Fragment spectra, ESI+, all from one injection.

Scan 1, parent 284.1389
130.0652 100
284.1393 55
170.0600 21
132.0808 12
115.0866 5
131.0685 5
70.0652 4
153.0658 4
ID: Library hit: cyclo(L-Trp-L-Pro); C16H17N3O2; [M+H]+; O=C1NC(Cc2c[nH]c3ccccc23)C(=O)N2CCCC12. Eluted at 8.2 min.
Annotated peaks: 284.1393: precursor; 170.0600: C11H8NO+; 153.0658: C7H9N2O2+ (piece *C1NC(=O)C2CCCN2C1=O); 132.0808: C9H10N+ (piece *Cc1c[nH]c2ccccc12); 130.0652: C9H8N+ indolylmethyl (quinolinium); 115.0866: C5H11N2O+

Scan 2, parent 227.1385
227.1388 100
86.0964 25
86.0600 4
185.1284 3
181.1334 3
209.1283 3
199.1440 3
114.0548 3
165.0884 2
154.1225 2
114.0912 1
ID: C11H19N2O3+; most likely C11H18N2O3 as [M+H]+. No structure assigned. Confidence 0.93. Eluted at 4.8 min.
Structure candidates for C11H18N2O3 [M+H]+, most likely first: CC(C)CC1NC(=O)C2C(O)CCN2C1=O (0.27); cyclo(L-Leu-L-4-Hyp), CC(C)CC1NC(=O)C2CC(O)CN2C1=O (0.12); cyclo(2-Hydroxy-Pro-Leu), CC(C)CC1NC(=O)C2(O)CCCN2C1=O (0.09); CCC(C)C1NC(=O)C2C(O)CCN2C1=O (0.06); CC(C)CC1N=C(O)C2CCC(O)N2C1=O (0.06); none of these (0.40)
Annotated peaks: 227.1388: precursor; 209.1283: C11H17N2O2+; 199.1440: C10H19N2O2+; 185.1284: C9H17N2O2+; 181.1334: C10H17N2O+; 154.1225: C9H16NO+; 114.0912: C6H12NO+; 114.0548: C5H8NO2+; 86.0964: C5H12N+; 86.0600: C4H8NO+

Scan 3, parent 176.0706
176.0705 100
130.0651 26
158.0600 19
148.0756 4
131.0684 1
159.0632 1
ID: C10H10NO2+; most likely C10H9NO2 as [M+H]+. No structure assigned. Confidence 0.95. Eluted at 4.8 min.
Annotated peaks: 176.0705: precursor; 158.0600: C10H8NO+; 148.0756: C9H10NO+; 130.0651: C9H8N+

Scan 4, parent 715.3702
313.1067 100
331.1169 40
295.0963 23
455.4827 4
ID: Not annotated. Eluted at 6.1 min.

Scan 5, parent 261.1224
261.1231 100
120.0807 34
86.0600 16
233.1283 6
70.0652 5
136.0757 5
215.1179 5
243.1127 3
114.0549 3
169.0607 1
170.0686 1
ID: C14H17N2O3+; most likely C14H16N2O3 as [M+H]+. No structure assigned. Confidence 0.98. Eluted at 5.0 min.
Structure candidates for C14H16N2O3 [M+H]+, most likely first: cyclo(-L-Phe-D-6-Hyp), O=C1C(Cc2ccccc2)N=C(O)C2(O)CCCN12 (0.18); cyclo(Phe-4-Hyp), O=C1C(Cc2ccccc2)N=C(O)C2CC(O)CN12 (0.13); cyclo(tyrosyl-prolyl), O=C1NC(Cc2ccc(O)cc2)C(=O)N2CCCC12 (0.13); O=C1NC(Cc2ccccc2)C(=O)N2CCC(O)C12 (0.05); 3S-hydroxylcyclo(S-Pro-S-Phe), O=C1NC(Cc2ccccc2)C(=O)N2C(O)CCC12 (0.04); none of these (0.47)
Annotated peaks: 261.1231: precursor; 243.1127: C14H15N2O2+; 233.1283: C13H17N2O2+; 215.1179: C13H15N2O+; 169.0607: C7H9N2O3+; 136.0757: C8H10NO+; 120.0807: C8H10N+; 114.0549: C5H8NO2+; 86.0600: C4H8NO+; 70.0652: C4H8N+

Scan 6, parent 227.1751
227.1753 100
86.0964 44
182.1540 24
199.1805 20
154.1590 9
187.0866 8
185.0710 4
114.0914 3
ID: Composition C12H23N2O2+; not identified further. Confidence 1.00. Eluted at 9.8 min.
Annotated peaks: 227.1753: precursor; 199.1805: C11H23N2O+; 182.1540: C11H20NO+; 154.1590: C10H20N+; 114.0914: C6H12NO+; 86.0964: C5H12N+

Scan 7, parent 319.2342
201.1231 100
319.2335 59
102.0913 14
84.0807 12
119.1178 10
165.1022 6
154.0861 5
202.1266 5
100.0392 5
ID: Composition C14H31N4O4+; not identified further. May be an in-source fragment. Confidence 0.93. Eluted at 10.3 min.
Annotated peaks: 319.2335: precursor; 201.1231: C9H17N2O3+; 165.1022: C9H13N2O+; 154.0861: C8H12NO2+; 119.1178: C5H15N2O+; 102.0913: C5H12NO+; 100.0392: C4H6NO2+; 84.0807: C5H10N+

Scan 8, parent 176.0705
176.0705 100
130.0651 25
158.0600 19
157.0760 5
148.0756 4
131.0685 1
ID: C10H10NO2+; most likely C10H9NO2 as [M+H]+. No structure assigned. Confidence 0.94. Eluted at 4.4 min.
Annotated peaks: 176.0705: precursor; 158.0600: C10H8NO+; 148.0756: C9H10NO+; 130.0651: C9H8N+

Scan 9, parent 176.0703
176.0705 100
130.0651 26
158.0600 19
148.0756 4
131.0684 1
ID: C10H10NO2+; most likely C10H9NO2 as [M+H]+. No structure assigned. Confidence 0.95. Eluted at 6.5 min.
Annotated peaks: 176.0705: precursor; 158.0600: C10H8NO+; 148.0756: C9H10NO+; 130.0651: C9H8N+

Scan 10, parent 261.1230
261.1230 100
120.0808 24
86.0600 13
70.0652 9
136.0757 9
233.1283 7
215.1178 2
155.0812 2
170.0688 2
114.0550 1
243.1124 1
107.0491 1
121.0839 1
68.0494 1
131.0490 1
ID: C14H17N2O3+; most likely C14H16N2O3 as [M+H]+. No structure assigned. Confidence 0.99. Eluted at 5.3 min.
Structure candidates for C14H16N2O3 [M+H]+, most likely first: cyclo(-L-Phe-D-6-Hyp), O=C1C(Cc2ccccc2)N=C(O)C2(O)CCCN12 (0.18); cyclo(Phe-4-Hyp), O=C1C(Cc2ccccc2)N=C(O)C2CC(O)CN12 (0.13); cyclo(tyrosyl-prolyl), O=C1NC(Cc2ccc(O)cc2)C(=O)N2CCCC12 (0.13); O=C1NC(Cc2ccccc2)C(=O)N2CCC(O)C12 (0.05); 3S-hydroxylcyclo(S-Pro-S-Phe), O=C1NC(Cc2ccccc2)C(=O)N2C(O)CCC12 (0.04); none of these (0.47)
Annotated peaks: 261.1230: precursor; 243.1124: C14H15N2O2+; 233.1283: C13H17N2O2+; 215.1178: C13H15N2O+; 155.0812: C7H11N2O2+; 136.0757: C8H10NO+; 131.0490: C9H7O+; 120.0808: C8H10N+; 114.0550: C5H8NO2+; 107.0491: C7H7O+; 86.0600: C4H8NO+; 70.0652: C4H8N+; 68.0494: C4H6N+

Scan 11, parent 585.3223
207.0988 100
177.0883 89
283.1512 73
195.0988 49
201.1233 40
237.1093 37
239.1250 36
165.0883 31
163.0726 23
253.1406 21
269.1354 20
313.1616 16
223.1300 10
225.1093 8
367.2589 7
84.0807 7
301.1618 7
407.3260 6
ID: Not annotated. Eluted at 10.6 min.

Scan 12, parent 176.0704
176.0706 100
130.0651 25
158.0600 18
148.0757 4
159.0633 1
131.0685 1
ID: C10H10NO2+; most likely C10H9NO2 as [M+H]+. No structure assigned. Confidence 0.95. Eluted at 5.8 min.
Annotated peaks: 176.0706: precursor; 158.0600: C10H8NO+; 148.0757: C9H10NO+; 130.0651: C9H8N+

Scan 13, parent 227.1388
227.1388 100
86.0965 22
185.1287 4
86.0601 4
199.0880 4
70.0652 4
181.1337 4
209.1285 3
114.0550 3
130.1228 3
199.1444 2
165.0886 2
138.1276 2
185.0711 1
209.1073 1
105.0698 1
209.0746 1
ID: C11H19N2O3+; most likely C11H18N2O3 as [M+H]+. No structure assigned. Confidence 0.90. Eluted at 5.6 min.
Structure candidates for C11H18N2O3 [M+H]+, most likely first: CC(C)CC1NC(=O)C2C(O)CCN2C1=O (0.10); CC(C)CC1N=C(O)C2CCC(O)N2C1=O (0.09); cyclo(L-Leu-L-4-Hyp), CC(C)CC1NC(=O)C2CC(O)CN2C1=O (0.04); none of these (0.77)
Annotated peaks: 227.1388: precursor; 209.1285: C11H17N2O2+; 199.1444: C10H19N2O2+; 185.1287: C9H17N2O2+; 181.1337: C10H17N2O+; 138.1276: C9H16N+; 130.1228: C7H16NO+; 114.0550: C5H8NO2+; 105.0698: C8H9+; 86.0965: C5H12N+; 86.0601: C4H8NO+; 70.0652: C4H8N+

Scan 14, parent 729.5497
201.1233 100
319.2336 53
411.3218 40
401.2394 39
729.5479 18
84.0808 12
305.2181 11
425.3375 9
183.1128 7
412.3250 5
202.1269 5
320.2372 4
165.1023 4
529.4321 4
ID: Level 3: C37H72N6O8 | [M+H]+ | C(=O)(CCCCCCCCCCCCC)N(O)CCCCCNC(=O)CCC(=O)N(O)CCCCCNC(=O)CCC(=O)N(O)CCCCCN or isomer Chain isomers are possible. Eluted at 10.7 min.
Annotated peaks: 729.5479: precursor; 411.3218: C23H43N2O4+; 401.2394: C18H33N4O6+; 201.1233: C9H17N2O3+; 183.1128: C9H15N2O2+; 165.1023: C9H13N2O+

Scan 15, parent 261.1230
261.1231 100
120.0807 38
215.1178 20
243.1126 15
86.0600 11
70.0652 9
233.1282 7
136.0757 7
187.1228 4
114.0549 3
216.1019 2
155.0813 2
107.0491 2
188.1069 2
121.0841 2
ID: C14H17N2O3+; most likely C14H16N2O3 as [M+H]+. No structure assigned. Confidence 0.97. Eluted at 6.0 min.
Structure candidates for C14H16N2O3 [M+H]+, most likely first: cyclo(-L-Phe-D-6-Hyp), O=C1C(Cc2ccccc2)N=C(O)C2(O)CCCN12 (0.18); cyclo(Phe-4-Hyp), O=C1C(Cc2ccccc2)N=C(O)C2CC(O)CN12 (0.13); cyclo(tyrosyl-prolyl), O=C1NC(Cc2ccc(O)cc2)C(=O)N2CCCC12 (0.13); O=C1NC(Cc2ccccc2)C(=O)N2CCC(O)C12 (0.05); 3S-hydroxylcyclo(S-Pro-S-Phe), O=C1NC(Cc2ccccc2)C(=O)N2C(O)CCC12 (0.04); none of these (0.47)
Annotated peaks: 261.1231: precursor; 243.1126: C14H15N2O2+; 233.1282: C13H17N2O2+; 216.1019: C13H14NO2+; 215.1178: C13H15N2O+; 188.1069: C12H14NO+; 187.1228: C12H15N2+; 155.0813: C7H11N2O2+; 136.0757: C8H10NO+; 120.0807: C8H10N+; 114.0549: C5H8NO2+; 107.0491: C7H7O+; 86.0600: C4H8NO+; 70.0652: C4H8N+

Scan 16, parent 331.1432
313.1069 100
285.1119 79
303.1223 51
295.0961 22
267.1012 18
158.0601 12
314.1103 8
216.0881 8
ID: Unassigned. Eluted at 5.2 min.

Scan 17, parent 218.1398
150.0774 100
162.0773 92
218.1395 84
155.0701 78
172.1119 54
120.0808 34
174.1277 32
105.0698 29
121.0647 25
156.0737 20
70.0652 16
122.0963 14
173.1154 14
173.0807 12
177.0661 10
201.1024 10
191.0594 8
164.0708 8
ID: C11H16N5+; most likely C11H15N5 as [M+H]+. No structure assigned. Confidence 0.90. Eluted at 8.1 min.
Structure candidates for C11H15N5 [M+H]+, most likely first: 9-methyl-N-(3-methylbut-2-enyl)purin-6-amine, CC(C)=CCNc1ncnc2c1ncn2C (0.41); CC(C)=CCNc1ncnc2c1cnn2C (0.11); 7-methyl-N-(3-methylbut-2-enyl)purin-6-amine, CC(C)=CCNc1ncnc2ncn(C)c12 (0.05); N-methyl-N-(3-methylbut-2-enyl)-7H-purin-6-amine, CC(C)=CCN(C)c1ncnc2nc[nH]c12 (0.03); none of these (0.40)
Annotated peaks: 218.1395: precursor; 162.0773: C7H8N5+; 150.0774: C6H8N5+; 122.0963: C8H12N+; 120.0808: C8H10N+; 105.0698: C8H9+; 70.0652: C4H8N+

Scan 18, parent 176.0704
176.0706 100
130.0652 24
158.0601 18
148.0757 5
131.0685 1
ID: C10H10NO2+; most likely C10H9NO2 as [M+H]+. No structure assigned. Confidence 0.95. Eluted at 6.2 min.
Annotated peaks: 176.0706: precursor; 158.0601: C10H8NO+; 148.0757: C9H10NO+; 130.0652: C9H8N+

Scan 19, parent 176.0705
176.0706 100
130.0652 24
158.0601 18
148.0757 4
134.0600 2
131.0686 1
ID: C10H10NO2+; most likely C10H9NO2 as [M+H]+. No structure assigned. Confidence 0.95. Eluted at 6.9 min.
Annotated peaks: 176.0706: precursor; 158.0601: C10H8NO+; 148.0757: C9H10NO+; 134.0600: C8H8NO+; 130.0652: C9H8N+

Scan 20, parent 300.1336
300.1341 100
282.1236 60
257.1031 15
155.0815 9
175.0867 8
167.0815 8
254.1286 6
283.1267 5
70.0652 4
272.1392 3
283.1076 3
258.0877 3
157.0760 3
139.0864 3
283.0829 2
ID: C16H18N3O3+; most likely C16H17N3O3 as [M+H]+. No structure assigned. Confidence 0.94. Eluted at 5.4 min.
Structure candidates for C16H17N3O3 [M+H]+, most likely first: O=C1C2CC3(O)c4ccccc4NC3N2C(=O)C2CCCN12 (0.45); O=C1NC(CC23OC2Nc2ccccc23)C(=O)N2CCCC12 (in silico) (0.03); none of these (0.52)
Annotated peaks: 300.1341: precursor; 283.1076: C16H15N2O3+; 282.1236: C16H16N3O2+; 272.1392: C15H18N3O2+; 258.0877: C13H12N3O3+; 254.1286: C15H16N3O+; 175.0867: C10H11N2O+; 167.0815: C8H11N2O2+; 157.0760: C10H9N2+; 155.0815: C7H11N2O2+; 139.0864: C7H11N2O+; 70.0652: C4H8N+

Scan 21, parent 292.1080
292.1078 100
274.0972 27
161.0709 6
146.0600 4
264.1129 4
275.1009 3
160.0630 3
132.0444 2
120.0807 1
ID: C17H14N3O2+; most likely C17H13N3O2 as [M+H]+. No structure assigned. Likely class: Diazanaphthalenes. Confidence 0.96. Eluted at 10.1 min.
Structure candidates for C17H13N3O2 [M+H]+, most likely first: O=C1Nc2ccccc2C1Cc1nc2ccccc2c(=O)[nH]1 (in silico) (0.16); O=c1c2ccccc2nc2n1C1Nc3ccccc3C1(O)C2 (0.05); none of these (0.79)
Annotated peaks: 292.1078: precursor; 274.0972: C17H12N3O+; 264.1129: C16H14N3O+; 161.0709: C9H9N2O+; 146.0600: C9H8NO+; 132.0444: C8H6NO+

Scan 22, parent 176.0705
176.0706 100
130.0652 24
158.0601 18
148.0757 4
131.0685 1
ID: C10H10NO2+; most likely C10H9NO2 as [M+H]+. No structure assigned. Confidence 0.95. Eluted at 5.1 min.
Annotated peaks: 176.0706: precursor; 158.0601: C10H8NO+; 148.0757: C9H10NO+; 130.0652: C9H8N+

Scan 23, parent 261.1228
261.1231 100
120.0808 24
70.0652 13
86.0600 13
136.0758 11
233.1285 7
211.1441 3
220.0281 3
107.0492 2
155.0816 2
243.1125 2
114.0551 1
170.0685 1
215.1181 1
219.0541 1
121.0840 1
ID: Composition C14H17N2O3+; not identified further. Confidence 1.00. Eluted at 5.7 min.
Annotated peaks: 261.1231: precursor; 243.1125: C14H15N2O2+; 233.1285: C13H17N2O2+; 215.1181: C13H15N2O+; 155.0816: C7H11N2O2+; 136.0758: C8H10NO+; 120.0808: C8H10N+; 114.0551: C5H8NO2+; 107.0492: C7H7O+; 86.0600: C4H8NO+; 70.0652: C4H8N+

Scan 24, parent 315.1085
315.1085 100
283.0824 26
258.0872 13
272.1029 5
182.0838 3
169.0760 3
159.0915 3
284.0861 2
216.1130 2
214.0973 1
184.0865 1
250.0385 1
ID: C15H15N4O4+; most likely C15H14N4O4 as [M+H]+. No structure assigned. Confidence 0.91. Eluted at 8.0 min.
Annotated peaks: 315.1085: precursor; 283.0824: C14H11N4O3+; 272.1029: C14H14N3O3+; 258.0872: C13H12N3O3+; 216.1130: C12H14N3O+; 214.0973: C12H12N3O+; 184.0865: C11H10N3+; 182.0838: C12H10N2+•; 169.0760: C11H9N2+; 159.0915: C10H11N2+

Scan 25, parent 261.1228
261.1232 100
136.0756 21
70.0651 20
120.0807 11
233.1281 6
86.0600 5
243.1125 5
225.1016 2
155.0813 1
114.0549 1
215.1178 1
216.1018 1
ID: Composition C14H17N2O3+; not identified further. Confidence 1.00. Eluted at 6.5 min.
Annotated peaks: 261.1232: precursor; 243.1125: C14H15N2O2+; 233.1281: C13H17N2O2+; 225.1016: C14H13N2O+; 216.1018: C13H14NO2+; 215.1178: C13H15N2O+; 155.0813: C7H11N2O2+; 136.0756: C8H10NO+; 120.0807: C8H10N+; 114.0549: C5H8NO2+; 86.0600: C4H8NO+; 70.0651: C4H8N+

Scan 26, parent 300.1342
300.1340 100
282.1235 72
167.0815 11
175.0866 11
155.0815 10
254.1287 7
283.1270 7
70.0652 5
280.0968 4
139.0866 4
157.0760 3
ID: C16H18N3O3+; most likely C16H17N3O3 as [M+H]+. No structure assigned. Confidence 0.97. Eluted at 4.7 min.
Structure candidates for C16H17N3O3 [M+H]+, most likely first: O=C1C2CC3(O)c4ccccc4NC3N2C(=O)C2CCCN12 (0.45); O=C1NC(CC23OC2Nc2ccccc23)C(=O)N2CCCC12 (in silico) (0.03); none of these (0.52)
Annotated peaks: 300.1340: precursor; 282.1235: C16H16N3O2+; 254.1287: C15H16N3O+; 175.0866: C10H11N2O+; 167.0815: C8H11N2O2+; 157.0760: C10H9N2+; 155.0815: C7H11N2O2+; 139.0866: C7H11N2O+; 70.0652: C4H8N+

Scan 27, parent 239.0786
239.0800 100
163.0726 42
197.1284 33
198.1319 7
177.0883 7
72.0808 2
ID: Not annotated. Eluted at 7.0 min.

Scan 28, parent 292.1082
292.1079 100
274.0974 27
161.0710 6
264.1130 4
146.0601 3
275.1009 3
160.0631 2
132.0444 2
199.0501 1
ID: C17H14N3O2+; most likely C17H13N3O2 as [M+H]+. No structure assigned. Confidence 0.96. Eluted at 10.5 min.
Structure candidates for C17H13N3O2 [M+H]+, most likely first: O=C1Nc2ccccc2C1Cc1nc2ccccc2c(=O)[nH]1 (in silico) (0.16); O=c1c2ccccc2nc2n1C1Nc3ccccc3C1(O)C2 (0.05); none of these (0.79)
Annotated peaks: 292.1079: precursor; 274.0974: C17H12N3O+; 264.1130: C16H14N3O+; 199.0501: C11H7N2O2+; 161.0710: C9H9N2O+; 146.0601: C9H8NO+; 132.0444: C8H6NO+

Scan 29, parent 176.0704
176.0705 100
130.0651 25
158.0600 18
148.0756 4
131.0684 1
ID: C10H10NO2+; most likely C10H9NO2 as [M+H]+. No structure assigned. Confidence 0.95. Eluted at 5.5 min.
Annotated peaks: 176.0705: precursor; 158.0600: C10H8NO+; 148.0756: C9H10NO+; 130.0651: C9H8N+

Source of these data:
Source: Micromonospora chokoriensis
Mass spectrometer: Q Exactive
Study design: Micromonospora chokoriensis strains were grown on A1 agar and extracted to look for desferrioxamine and ferrioxamine siderophores.
Sample: extract: Bligh and Dyer extraction, lower layer, methanol reconstituted; method: Q Exactive; medium: A1 agar
Title: Micromonospora DesFerrioxamines
